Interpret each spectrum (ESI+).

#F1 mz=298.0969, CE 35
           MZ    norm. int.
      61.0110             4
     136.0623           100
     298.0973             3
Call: Putatively 5'-methylthioadenosine (C11H15N5O3S, [M+H]+): C1(CSC)OC(n2cnc3c(N)ncnc32)C(O)C1O. Observed at 333 s.
Peaks: 61.0110: C2H5S+; 136.0623: C5H6N5+ protonated adenine; 298.0973: precursor

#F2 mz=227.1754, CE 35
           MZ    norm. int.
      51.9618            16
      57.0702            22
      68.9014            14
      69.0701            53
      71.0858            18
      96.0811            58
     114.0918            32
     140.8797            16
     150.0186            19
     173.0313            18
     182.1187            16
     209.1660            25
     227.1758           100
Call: Tentative composition C12H23N2O2+. (p = 0.83). Observed at 335 s.
Peaks: 57.0702: C4H9+; 69.0701: C5H9+; 71.0858: C5H11+; 96.0811: C6H10N+; 114.0918: C6H12NO+; 182.1187: C10H16NO2+; 209.1660: C12H21N2O+; 227.1758: precursor

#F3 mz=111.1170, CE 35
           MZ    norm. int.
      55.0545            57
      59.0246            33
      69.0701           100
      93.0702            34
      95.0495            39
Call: The ion is C8H15+. (p = 1.00). Observed at 340 s.
Peaks: 55.0545: C4H7+; 69.0701: C5H9+

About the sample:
Organism: Vibrio cholerae
Acquired on: Thermo Fusion Orbitrap
Material: bacterial cells
Method: rp pos
Strain: N16961 background
Run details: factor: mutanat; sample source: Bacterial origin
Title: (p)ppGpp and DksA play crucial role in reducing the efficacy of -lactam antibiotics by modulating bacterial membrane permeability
